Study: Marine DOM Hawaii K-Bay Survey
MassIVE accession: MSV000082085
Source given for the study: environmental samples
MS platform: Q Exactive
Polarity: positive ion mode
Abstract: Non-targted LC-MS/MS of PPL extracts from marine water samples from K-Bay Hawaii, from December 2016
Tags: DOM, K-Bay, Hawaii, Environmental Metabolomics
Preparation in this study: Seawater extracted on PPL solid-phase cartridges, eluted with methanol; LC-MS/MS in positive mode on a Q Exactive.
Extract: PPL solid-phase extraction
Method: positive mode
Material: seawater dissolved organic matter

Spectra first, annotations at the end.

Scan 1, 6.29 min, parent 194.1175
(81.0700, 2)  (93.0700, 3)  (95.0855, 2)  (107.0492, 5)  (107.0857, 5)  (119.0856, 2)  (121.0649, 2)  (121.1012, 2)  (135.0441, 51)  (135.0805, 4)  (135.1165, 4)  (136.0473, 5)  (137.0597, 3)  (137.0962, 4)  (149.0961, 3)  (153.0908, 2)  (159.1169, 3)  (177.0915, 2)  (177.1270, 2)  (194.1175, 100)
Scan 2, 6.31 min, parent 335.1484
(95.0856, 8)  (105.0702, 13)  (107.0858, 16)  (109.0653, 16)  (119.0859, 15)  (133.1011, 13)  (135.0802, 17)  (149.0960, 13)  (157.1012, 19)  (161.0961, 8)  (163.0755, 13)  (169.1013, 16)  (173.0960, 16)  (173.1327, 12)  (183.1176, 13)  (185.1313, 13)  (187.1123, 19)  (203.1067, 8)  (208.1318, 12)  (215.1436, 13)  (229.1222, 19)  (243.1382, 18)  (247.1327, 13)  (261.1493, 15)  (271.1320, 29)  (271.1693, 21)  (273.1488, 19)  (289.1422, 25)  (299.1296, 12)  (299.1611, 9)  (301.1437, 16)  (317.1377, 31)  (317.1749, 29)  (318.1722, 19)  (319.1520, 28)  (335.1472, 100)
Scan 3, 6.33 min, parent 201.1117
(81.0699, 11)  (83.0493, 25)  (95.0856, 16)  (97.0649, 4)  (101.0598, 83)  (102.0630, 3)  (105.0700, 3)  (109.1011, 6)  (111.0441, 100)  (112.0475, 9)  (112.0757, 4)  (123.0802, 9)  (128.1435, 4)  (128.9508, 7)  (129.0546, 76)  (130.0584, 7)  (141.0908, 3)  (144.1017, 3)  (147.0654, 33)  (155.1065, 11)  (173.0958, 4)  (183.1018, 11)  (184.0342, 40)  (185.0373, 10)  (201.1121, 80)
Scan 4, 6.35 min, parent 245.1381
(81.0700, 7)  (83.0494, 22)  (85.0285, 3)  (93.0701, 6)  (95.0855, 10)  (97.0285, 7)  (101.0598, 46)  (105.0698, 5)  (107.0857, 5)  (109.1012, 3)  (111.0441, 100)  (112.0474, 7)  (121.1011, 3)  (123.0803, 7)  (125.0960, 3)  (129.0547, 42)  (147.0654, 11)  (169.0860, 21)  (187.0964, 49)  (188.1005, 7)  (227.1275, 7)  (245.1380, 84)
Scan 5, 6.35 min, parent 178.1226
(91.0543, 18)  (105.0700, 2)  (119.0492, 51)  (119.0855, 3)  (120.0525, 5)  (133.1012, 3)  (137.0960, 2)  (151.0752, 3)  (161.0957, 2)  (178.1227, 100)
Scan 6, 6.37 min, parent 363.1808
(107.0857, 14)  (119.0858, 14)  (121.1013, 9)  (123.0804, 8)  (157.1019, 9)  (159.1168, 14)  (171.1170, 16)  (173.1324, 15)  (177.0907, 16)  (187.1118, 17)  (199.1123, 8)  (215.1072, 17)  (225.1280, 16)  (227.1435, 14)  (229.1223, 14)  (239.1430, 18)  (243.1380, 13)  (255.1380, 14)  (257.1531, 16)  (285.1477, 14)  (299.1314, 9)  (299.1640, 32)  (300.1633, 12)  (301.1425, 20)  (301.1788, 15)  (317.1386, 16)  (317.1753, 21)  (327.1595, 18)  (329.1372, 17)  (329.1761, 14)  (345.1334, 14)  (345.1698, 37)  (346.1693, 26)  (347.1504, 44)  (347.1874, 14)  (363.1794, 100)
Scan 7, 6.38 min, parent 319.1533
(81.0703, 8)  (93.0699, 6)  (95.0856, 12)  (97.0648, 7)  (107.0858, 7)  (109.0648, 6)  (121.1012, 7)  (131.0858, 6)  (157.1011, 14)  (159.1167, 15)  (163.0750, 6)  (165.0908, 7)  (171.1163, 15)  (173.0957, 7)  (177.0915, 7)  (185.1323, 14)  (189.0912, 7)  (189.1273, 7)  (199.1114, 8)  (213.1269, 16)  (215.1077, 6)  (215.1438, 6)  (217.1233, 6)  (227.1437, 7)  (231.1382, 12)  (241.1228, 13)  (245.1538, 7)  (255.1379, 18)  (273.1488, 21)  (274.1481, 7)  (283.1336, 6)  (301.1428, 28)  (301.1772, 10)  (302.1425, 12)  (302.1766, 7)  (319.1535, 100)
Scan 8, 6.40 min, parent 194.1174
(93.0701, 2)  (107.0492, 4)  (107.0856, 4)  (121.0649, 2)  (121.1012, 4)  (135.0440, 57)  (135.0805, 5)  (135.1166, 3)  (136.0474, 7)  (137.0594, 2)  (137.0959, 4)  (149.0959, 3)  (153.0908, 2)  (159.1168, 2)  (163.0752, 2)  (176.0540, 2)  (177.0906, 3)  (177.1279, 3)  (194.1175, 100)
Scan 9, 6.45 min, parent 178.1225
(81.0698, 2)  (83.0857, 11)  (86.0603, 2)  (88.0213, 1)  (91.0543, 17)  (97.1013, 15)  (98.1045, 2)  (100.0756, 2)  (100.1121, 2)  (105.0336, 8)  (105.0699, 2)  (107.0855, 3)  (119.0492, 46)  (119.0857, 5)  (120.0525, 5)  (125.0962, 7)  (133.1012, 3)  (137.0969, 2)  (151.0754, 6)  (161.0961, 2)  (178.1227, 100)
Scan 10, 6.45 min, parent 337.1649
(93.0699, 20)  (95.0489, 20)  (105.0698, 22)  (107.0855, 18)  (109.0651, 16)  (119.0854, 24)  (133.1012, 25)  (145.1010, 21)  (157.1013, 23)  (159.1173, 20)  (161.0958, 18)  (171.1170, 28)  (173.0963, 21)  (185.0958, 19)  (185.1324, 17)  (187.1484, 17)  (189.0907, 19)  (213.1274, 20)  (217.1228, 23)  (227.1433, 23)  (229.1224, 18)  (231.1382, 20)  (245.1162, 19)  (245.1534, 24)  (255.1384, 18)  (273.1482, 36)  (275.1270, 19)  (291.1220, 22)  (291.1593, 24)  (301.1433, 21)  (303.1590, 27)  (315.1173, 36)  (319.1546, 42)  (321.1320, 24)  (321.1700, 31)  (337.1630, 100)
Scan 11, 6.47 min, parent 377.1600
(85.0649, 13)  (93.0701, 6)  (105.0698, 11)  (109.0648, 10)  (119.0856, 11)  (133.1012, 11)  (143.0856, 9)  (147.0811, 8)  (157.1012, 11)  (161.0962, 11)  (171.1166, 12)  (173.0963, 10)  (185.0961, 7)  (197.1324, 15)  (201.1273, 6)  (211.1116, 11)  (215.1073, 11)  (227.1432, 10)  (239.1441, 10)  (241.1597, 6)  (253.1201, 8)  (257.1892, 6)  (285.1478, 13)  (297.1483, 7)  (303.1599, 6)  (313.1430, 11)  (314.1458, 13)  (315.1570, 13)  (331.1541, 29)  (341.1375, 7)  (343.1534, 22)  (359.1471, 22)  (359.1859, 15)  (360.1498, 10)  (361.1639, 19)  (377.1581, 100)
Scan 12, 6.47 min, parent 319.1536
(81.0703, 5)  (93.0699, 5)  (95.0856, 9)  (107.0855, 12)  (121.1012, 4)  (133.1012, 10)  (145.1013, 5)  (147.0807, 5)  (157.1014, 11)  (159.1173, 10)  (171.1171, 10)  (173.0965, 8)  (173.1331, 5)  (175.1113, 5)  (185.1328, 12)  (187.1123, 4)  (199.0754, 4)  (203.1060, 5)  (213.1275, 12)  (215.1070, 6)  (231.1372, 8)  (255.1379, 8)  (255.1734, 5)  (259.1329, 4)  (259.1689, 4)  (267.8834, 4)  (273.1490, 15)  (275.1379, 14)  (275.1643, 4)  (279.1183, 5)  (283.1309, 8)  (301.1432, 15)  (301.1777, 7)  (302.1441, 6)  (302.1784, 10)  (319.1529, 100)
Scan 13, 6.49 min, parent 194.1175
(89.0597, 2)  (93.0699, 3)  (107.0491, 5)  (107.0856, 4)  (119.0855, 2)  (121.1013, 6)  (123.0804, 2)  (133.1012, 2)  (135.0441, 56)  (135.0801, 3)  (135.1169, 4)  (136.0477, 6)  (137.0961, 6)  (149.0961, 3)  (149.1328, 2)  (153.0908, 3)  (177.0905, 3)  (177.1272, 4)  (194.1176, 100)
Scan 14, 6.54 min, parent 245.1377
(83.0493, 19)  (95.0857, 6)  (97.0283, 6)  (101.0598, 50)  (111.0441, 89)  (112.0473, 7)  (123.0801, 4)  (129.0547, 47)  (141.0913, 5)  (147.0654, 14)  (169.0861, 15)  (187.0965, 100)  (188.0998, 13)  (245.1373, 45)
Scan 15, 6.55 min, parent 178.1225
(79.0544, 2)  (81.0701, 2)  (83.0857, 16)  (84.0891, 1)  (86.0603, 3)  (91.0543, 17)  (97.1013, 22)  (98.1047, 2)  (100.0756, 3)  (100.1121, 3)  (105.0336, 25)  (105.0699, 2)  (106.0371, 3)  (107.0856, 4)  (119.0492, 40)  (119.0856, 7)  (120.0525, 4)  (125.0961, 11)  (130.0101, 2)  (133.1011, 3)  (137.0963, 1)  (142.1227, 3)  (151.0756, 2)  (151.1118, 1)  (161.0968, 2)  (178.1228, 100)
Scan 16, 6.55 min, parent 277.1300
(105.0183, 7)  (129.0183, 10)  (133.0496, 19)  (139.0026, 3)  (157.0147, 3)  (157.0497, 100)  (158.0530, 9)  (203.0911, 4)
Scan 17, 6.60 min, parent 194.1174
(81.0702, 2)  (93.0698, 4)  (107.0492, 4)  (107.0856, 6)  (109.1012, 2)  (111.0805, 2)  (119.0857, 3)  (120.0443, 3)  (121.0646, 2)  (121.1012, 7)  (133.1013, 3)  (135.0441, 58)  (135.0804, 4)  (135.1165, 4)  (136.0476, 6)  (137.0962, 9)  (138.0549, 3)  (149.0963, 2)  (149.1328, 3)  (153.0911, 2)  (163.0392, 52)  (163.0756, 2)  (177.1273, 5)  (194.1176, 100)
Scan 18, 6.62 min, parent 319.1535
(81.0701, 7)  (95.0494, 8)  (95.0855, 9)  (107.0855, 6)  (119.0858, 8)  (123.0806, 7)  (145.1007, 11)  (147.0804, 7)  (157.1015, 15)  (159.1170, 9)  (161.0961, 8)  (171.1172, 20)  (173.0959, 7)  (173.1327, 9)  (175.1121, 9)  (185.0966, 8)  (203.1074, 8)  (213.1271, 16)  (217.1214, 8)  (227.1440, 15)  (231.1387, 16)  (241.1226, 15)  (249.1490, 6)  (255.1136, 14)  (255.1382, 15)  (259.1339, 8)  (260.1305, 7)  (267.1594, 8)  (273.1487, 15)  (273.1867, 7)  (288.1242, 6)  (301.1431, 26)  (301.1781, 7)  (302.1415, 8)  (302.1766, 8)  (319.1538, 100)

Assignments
1 (194.1175): The ion is C11H16NO2+. (p = 0.99).
Peak formulas, by exact mass: 194.1175: C11H16NO2+ (precursor); 177.0915: C11H13O2+ loss of NH3; 149.0961: C10H13O+ loss of CH3NO; 137.0962: C9H13O+ loss of C2H3NO; 137.0597: C8H9O2+ loss of C3H7N; 135.1165: C10H15+ loss of CHNO2; 135.0805: C9H11O+ loss of C2H5NO; 135.0441: C8H7O2+ loss of C3H9N; 121.1012: C9H13+ loss of C2H3NO2; 107.0857: C8H11+ loss of C3H5NO2; 107.0492: C7H7O+ loss of C4H9NO; 93.0700: C7H9+ loss of C4H7NO2
2 (335.1484): The ion is C18H23O6+. Possibly formed in the source.
Peak formulas, by exact mass: 335.1472: C18H23O6+ (precursor); 317.1377: C18H21O5+ loss of H2O; 299.1296: C18H19O4+ loss of 2 H2O; 289.1422: C17H21O4+ loss of CH2O2; 273.1488: C17H21O3+ loss of CH2O3; 271.1320: C17H19O3+ loss of CH2O2 + H2O; 261.1493: C16H21O3+ loss of C2H2O3; 247.1327: C15H19O3+ loss of C3H4O3; 243.1382: C16H19O2+ loss of C2H4O4; 229.1222: C15H17O2+ loss of C3H6O4; 215.1436: C15H19O+ loss of C3H4O5; 203.1067: C13H15O2+ loss of C5H8O4; 187.1123: C13H15O+ loss of C5H8O5; 183.1176: C14H15+ loss of C4H8O6; 173.1327: C13H17+ loss of C5H6O6; 173.0960: C12H13O+ loss of C6H10O5; 169.1013: C13H13+ loss of C5H10O6; 163.0755: C10H11O2+ loss of C8H12O4; 161.0961: C11H13O+ loss of C7H10O5; 157.1012: C12H13+ loss of C6H10O6; 149.0960: C10H13O+ loss of C8H10O5; 135.0802: C9H11O+; 133.1011: C10H13+; 119.0859: C9H11+; 109.0653: C7H9O+; 107.0858: C8H11+; 105.0702: C8H9+; 95.0856: C7H11+
3 (201.1117): The ion is C10H17O4+.
Peak formulas, by exact mass: 201.1121: C10H17O4+ (precursor); 183.1018: C10H15O3+ loss of H2O; 155.1065: C9H15O2+ loss of CH2O2; 147.0654: C6H11O4+ loss of C4H6; 129.0546: C6H9O3+ loss of C4H8O; 123.0802: C8H11O+ loss of C2H6O3; 111.0441: C6H7O2+ loss of C4H10O2; 109.1011: C8H13+ loss of C2H4O4; 101.0598: C5H9O2+ loss of C5H8O2; 95.0856: C7H11+ loss of C3H6O4; 83.0493: C5H7O+ loss of C5H10O3; 81.0699: C6H9+ loss of C4H8O4
4 (245.1381): The ion is C12H21O5+. (p = 0.99).
Peak formulas, by exact mass: 245.1380: C12H21O5+ (precursor); 227.1275: C12H19O4+ loss of H2O; 187.0964: C9H15O4+ loss of C3H6O; 169.0860: C9H13O3+ loss of C3H8O2; 147.0654: C6H11O4+ loss of C6H10O; 129.0547: C6H9O3+ loss of C6H12O2; 123.0803: C8H11O+ loss of C4H10O4; 111.0441: C6H7O2+ loss of C6H14O3; 107.0857: C8H11+ loss of C4H10O5; 105.0698: C8H9+ loss of C4H12O5; 101.0598: C5H9O2+ loss of C7H12O3; 97.0285: C5H5O2+ loss of C7H16O3; 95.0855: C7H11+ loss of C5H10O5; 93.0701: C7H9+ loss of C5H12O5; 83.0494: C5H7O+ loss of C7H14O4; 81.0700: C6H9+ loss of C6H12O5
5 (178.1226): The ion is C11H16NO+. (p = 1.00).
Peak formulas, by exact mass: 178.1227: C11H16NO+ (precursor); 133.1012: C10H13+ loss of CH3NO; 119.0855: C9H11+ loss of C2H5NO; 119.0492: C8H7O+ loss of C3H9N; 91.0543: C7H7+ loss of C4H9NO
6 (363.1808): The ion is C20H27O6+. (p = 1.00).
Peak formulas, by exact mass: 363.1794: C20H27O6+ (precursor); 347.1504: C19H23O6+ loss of CH4; 345.1698: C20H25O5+ loss of H2O; 329.1372: C19H21O5+ loss of CH6O; 327.1595: C20H23O4+ loss of 2 H2O; 317.1753: C19H25O4+ loss of CH2O2; 317.1386: C18H21O5+ loss of C2H6O; 301.1788: C19H25O3+ loss of CH2O3; 301.1425: C18H21O4+ loss of C2H6O2; 299.1640: C19H23O3+ loss of CH2O2 + H2O; 285.1477: C18H21O3+ loss of C2H6O3; 257.1531: C17H21O2+ loss of C3H6O4; 255.1380: C17H19O2+ loss of C3H8O4; 243.1380: C16H19O2+ loss of C4H8O4; 239.1430: C17H19O+ loss of C3H8O5; 229.1223: C15H17O2+ loss of C5H10O4; 227.1435: C16H19O+ loss of C4H8O5; 225.1280: C16H17O+ loss of C4H10O5; 215.1072: C14H15O2+ loss of C6H12O4; 199.1123: C14H15O+ loss of C6H12O5; 187.1118: C13H15O+ loss of C7H12O5; 177.0907: C11H13O2+ loss of C9H14O4; 173.1324: C13H17+ loss of C7H10O6; 171.1170: C13H15+ loss of C7H12O6; 159.1168: C12H15+; 157.1019: C12H13+; 123.0804: C8H11O+; 121.1013: C9H13+; 119.0858: C9H11+; 107.0857: C8H11+
7 (319.1533): The ion is C18H23O5+. Possibly formed in the source. (p = 1.00).
Peak formulas, by exact mass: 319.1535: C18H23O5+ (precursor); 301.1428: C18H21O4+ loss of H2O; 283.1336: C18H19O3+ loss of 2 H2O; 273.1488: C17H21O3+ loss of CH2O2; 255.1379: C17H19O2+ loss of CH2O2 + H2O; 245.1538: C16H21O2+ loss of C2H2O3; 241.1228: C16H17O2+ loss of C2H6O3; 231.1382: C15H19O2+ loss of C3H4O3; 227.1437: C16H19O+ loss of C2H4O4; 217.1233: C14H17O2+ loss of C4H6O3; 215.1438: C15H19O+ loss of C3H4O4; 215.1077: C14H15O2+ loss of C4H8O3; 213.1269: C15H17O+ loss of C3H6O4; 199.1114: C14H15O+ loss of C4H8O4; 189.1273: C13H17O+ loss of C5H6O4; 189.0912: C12H13O2+ loss of C6H10O3; 185.1323: C14H17+ loss of C4H6O5; 177.0915: C11H13O2+ loss of C7H10O3; 173.0957: C12H13O+ loss of C6H10O4; 171.1163: C13H15+ loss of C5H8O5; 165.0908: C10H13O2+ loss of C8H10O3; 163.0750: C10H11O2+ loss of C8H12O3; 159.1167: C12H15+ loss of C6H8O5; 157.1011: C12H13+ loss of C6H10O5; 131.0858: C10H11+ loss of C8H12O5; 121.1012: C9H13+ loss of C9H10O5; 109.0648: C7H9O+; 107.0858: C8H11+; 97.0648: C6H9O+; 95.0856: C7H11+; 93.0699: C7H9+; 81.0703: C6H9+
8 (194.1174): The ion is C11H16NO2+.
Peak formulas, by exact mass: 194.1175: C11H16NO2+ (precursor); 177.0906: C11H13O2+ loss of NH3; 149.0959: C10H13O+ loss of CH3NO; 137.0959: C9H13O+ loss of C2H3NO; 135.1166: C10H15+ loss of CHNO2; 135.0805: C9H11O+ loss of C2H5NO; 135.0440: C8H7O2+ loss of C3H9N; 121.1012: C9H13+ loss of C2H3NO2; 107.0856: C8H11+ loss of C3H5NO2; 107.0492: C7H7O+ loss of C4H9NO; 93.0701: C7H9+ loss of C4H7NO2
9 (178.1225): The ion is C11H16NO+.
Peak formulas, by exact mass: 178.1227: C11H16NO+ (precursor); 161.0961: C11H13O+ loss of NH3; 133.1012: C10H13+ loss of CH3NO; 125.0962: C8H13O+ loss of C3H3N; 119.0857: C9H11+ loss of C2H5NO; 119.0492: C8H7O+ loss of C3H9N; 107.0855: C8H11+ loss of C3H5NO; 105.0699: C8H9+ loss of C3H7NO; 105.0336: C7H5O+ loss of C4H11N; 100.0756: C5H10NO+ loss of C6H6; 97.1013: C7H13+ loss of C4H3NO; 91.0543: C7H7+ loss of C4H9NO; 86.0603: C4H8NO+ loss of C7H8; 83.0857: C6H11+ loss of C5H5NO
10 (337.1649): The ion is C18H25O6+.
Peak formulas, by exact mass: 337.1630: C18H25O6+ (precursor); 321.1320: C17H21O6+ loss of CH4; 319.1546: C18H23O5+ loss of H2O; 301.1433: C18H21O4+ loss of 2 H2O; 291.1593: C17H23O4+ loss of CH2O2; 291.1220: C16H19O5+ loss of C2H6O; 275.1270: C16H19O4+ loss of C2H6O2; 273.1482: C17H21O3+ loss of CH2O2 + H2O; 255.1384: C17H19O2+ loss of CH6O4; 245.1534: C16H21O2+ loss of C2H4O4; 245.1162: C15H17O3+ loss of C3H8O3; 231.1382: C15H19O2+ loss of C3H6O4; 229.1224: C15H17O2+ loss of C3H8O4; 227.1433: C16H19O+ loss of C2H6O5; 217.1228: C14H17O2+ loss of C4H8O4; 213.1274: C15H17O+ loss of C3H8O5; 189.0907: C12H13O2+ loss of C6H12O4; 187.1484: C14H19+ loss of C4H6O6; 185.1324: C14H17+ loss of C4H8O6; 185.0958: C13H13O+ loss of C5H12O5; 173.0963: C12H13O+ loss of C6H12O5; 171.1170: C13H15+ loss of C5H10O6; 161.0958: C11H13O+ loss of C7H12O5; 159.1173: C12H15+ loss of C6H10O6; 157.1013: C12H13+ loss of C6H12O6; 145.1010: C11H13+ loss of C7H12O6; 133.1012: C10H13+; 119.0854: C9H11+; 109.0651: C7H9O+; 107.0855: C8H11+; 105.0698: C8H9+; 95.0489: C6H7O+; 93.0699: C7H9+
11 (377.1600): The ion is C20H25O7+. (p = 1.00).
Peak formulas, by exact mass: 377.1581: C20H25O7+ (precursor); 359.1471: C20H23O6+ loss of H2O; 341.1375: C20H21O5+ loss of 2 H2O; 331.1541: C19H23O5+ loss of CH2O2; 313.1430: C19H21O4+ loss of CH2O2 + H2O; 303.1599: C18H23O4+ loss of C2H2O3; 297.1483: C19H21O3+ loss of CH4O4; 285.1478: C18H21O3+ loss of C2H4O4; 241.1597: C17H21O+ loss of C3H4O6; 239.1441: C17H19O+ loss of C3H6O6; 227.1432: C16H19O+ loss of C4H6O6; 215.1073: C14H15O2+ loss of C6H10O5; 211.1116: C15H15O+ loss of C5H10O6; 201.1273: C14H17O+ loss of C6H8O6; 197.1324: C15H17+ loss of C5H8O7; 185.0961: C13H13O+ loss of C7H12O6; 173.0963: C12H13O+; 171.1166: C13H15+; 161.0962: C11H13O+; 157.1012: C12H13+; 147.0811: C10H11O+; 143.0856: C11H11+; 133.1012: C10H13+; 119.0856: C9H11+; 109.0648: C7H9O+; 105.0698: C8H9+; 93.0701: C7H9+; 85.0649: C5H9O+
12 (319.1536): The ion is C18H23O5+.
Peak formulas, by exact mass: 319.1529: C18H23O5+ (precursor); 301.1432: C18H21O4+ loss of H2O; 275.1643: C17H23O3+ loss of CO2; 273.1490: C17H21O3+ loss of CH2O2; 259.1329: C16H19O3+ loss of C2H4O2; 255.1379: C17H19O2+ loss of CH2O2 + H2O; 231.1372: C15H19O2+ loss of C3H4O3; 215.1070: C14H15O2+ loss of C4H8O3; 213.1275: C15H17O+ loss of C3H6O4; 203.1060: C13H15O2+ loss of C5H8O3; 199.0754: C13H11O2+ loss of C5H12O3; 187.1123: C13H15O+ loss of C5H8O4; 185.1328: C14H17+ loss of C4H6O5; 175.1113: C12H15O+ loss of C6H8O4; 173.1331: C13H17+ loss of C5H6O5; 173.0965: C12H13O+ loss of C6H10O4; 171.1171: C13H15+ loss of C5H8O5; 159.1173: C12H15+ loss of C6H8O5; 157.1014: C12H13+ loss of C6H10O5; 147.0807: C10H11O+ loss of C8H12O4; 145.1013: C11H13+ loss of C7H10O5; 133.1012: C10H13+ loss of C8H10O5; 121.1012: C9H13+ loss of C9H10O5; 107.0855: C8H11+; 95.0856: C7H11+; 93.0699: C7H9+; 81.0703: C6H9+
13 (194.1175): The ion is C11H16NO2+.
Ranked candidates for C11H16NO2 [M]+: 0.09 (4-carboxyphenyl)methyl-trimethylazanium, C[N+](C)(C)Cc1ccc(C(=O)O)cc1; 0.05 C[N+](C)(C)CC(=O)c1ccc(O)cc1 (in silico); 0.86 something else
Peak formulas, by exact mass: 194.1176: C11H16NO2+ (precursor); 177.0905: C11H13O2+ loss of NH3; 153.0908: C9H13O2+ loss of C2H3N; 149.0961: C10H13O+ loss of CH3NO; 137.0961: C9H13O+ loss of C2H3NO; 135.1169: C10H15+ loss of CHNO2; 135.0801: C9H11O+ loss of C2H5NO; 135.0441: C8H7O2+ loss of C3H9N; 121.1013: C9H13+ loss of C2H3NO2; 119.0855: C9H11+ loss of C2H5NO2; 107.0856: C8H11+ loss of C3H5NO2; 107.0491: C7H7O+ loss of C4H9NO; 93.0699: C7H9+ loss of C4H7NO2
14 (245.1377): The ion is C12H21O5+. (p = 0.99).
Peak formulas, by exact mass: 245.1373: C12H21O5+ (precursor); 187.0965: C9H15O4+ loss of C3H6O; 169.0861: C9H13O3+ loss of C3H8O2; 147.0654: C6H11O4+ loss of C6H10O; 141.0913: C8H13O2+ loss of C4H8O3; 129.0547: C6H9O3+ loss of C6H12O2; 111.0441: C6H7O2+ loss of C6H14O3; 101.0598: C5H9O2+ loss of C7H12O3; 97.0283: C5H5O2+ loss of C7H16O3; 95.0857: C7H11+ loss of C5H10O5; 83.0493: C5H7O+ loss of C7H14O4
15 (178.1225): The ion is C11H16NO+.
Peak formulas, by exact mass: 178.1228: C11H16NO+ (precursor); 133.1011: C10H13+ loss of CH3NO; 125.0961: C8H13O+ loss of C3H3N; 119.0856: C9H11+ loss of C2H5NO; 119.0492: C8H7O+ loss of C3H9N; 107.0856: C8H11+ loss of C3H5NO; 105.0336: C7H5O+ loss of C4H11N; 100.0756: C5H10NO+ loss of C6H6; 97.1013: C7H13+ loss of C4H3NO; 91.0543: C7H7+ loss of C4H9NO; 86.0603: C4H8NO+ loss of C7H8; 83.0857: C6H11+ loss of C5H5NO; 81.0701: C6H9+ loss of C5H7NO; 79.0544: C6H7+ loss of C5H9NO
16 (277.1300): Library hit: Triethyl citrate; C12H20O7; [M+H]+; CCOC(=O)CC(O)(CC(=O)OCC)C(=O)OCC.
Peak formulas, by exact mass: 203.0911: C9H15O5+ loss of C3H6O2; 157.0497: C7H9O4+ loss of C5H12O3; 133.0496: C5H9O4+ loss of C7H12O3; 129.0183: C5H5O4+ loss of C7H16O3; 105.0183: C3H5O4+ loss of C9H16O3
17 (194.1174): The ion is C11H16NO2+. (p = 0.94).
Peak formulas, by exact mass: 194.1176: C11H16NO2+ (precursor); 138.0549: C7H8NO2+ loss of C4H8; 137.0962: C9H13O+ loss of C2H3NO; 135.1165: C10H15+ loss of CHNO2; 135.0804: C9H11O+ loss of C2H5NO; 135.0441: C8H7O2+ loss of C3H9N; 133.1013: C10H13+ loss of CH3NO2; 121.1012: C9H13+ loss of C2H3NO2; 120.0443: C7H6NO+ loss of C4H10O; 119.0857: C9H11+ loss of C2H5NO2; 107.0856: C8H11+ loss of C3H5NO2; 107.0492: C7H7O+ loss of C4H9NO; 93.0698: C7H9+ loss of C4H7NO2
18 (319.1535): The ion is C18H23O5+.
Peak formulas, by exact mass: 319.1538: C18H23O5+ (precursor); 301.1431: C18H21O4+ loss of H2O; 273.1487: C17H21O3+ loss of CH2O2; 259.1339: C16H19O3+ loss of C2H4O2; 255.1382: C17H19O2+ loss of CH2O2 + H2O; 249.1490: C15H21O3+ loss of C3H2O2; 241.1226: C16H17O2+ loss of C2H6O3; 231.1387: C15H19O2+ loss of C3H4O3; 227.1440: C16H19O+ loss of C2H4O4; 217.1214: C14H17O2+ loss of C4H6O3; 213.1271: C15H17O+ loss of C3H6O4; 203.1074: C13H15O2+ loss of C5H8O3; 185.0966: C13H13O+ loss of C5H10O4; 175.1121: C12H15O+ loss of C6H8O4; 173.1327: C13H17+ loss of C5H6O5; 173.0959: C12H13O+ loss of C6H10O4; 171.1172: C13H15+ loss of C5H8O5; 161.0961: C11H13O+ loss of C7H10O4; 159.1170: C12H15+ loss of C6H8O5; 157.1015: C12H13+ loss of C6H10O5; 147.0804: C10H11O+ loss of C8H12O4; 145.1007: C11H13+ loss of C7H10O5; 123.0806: C8H11O+ loss of C10H12O4; 119.0858: C9H11+; 107.0855: C8H11+; 95.0855: C7H11+; 95.0494: C6H7O+; 81.0701: C6H9+
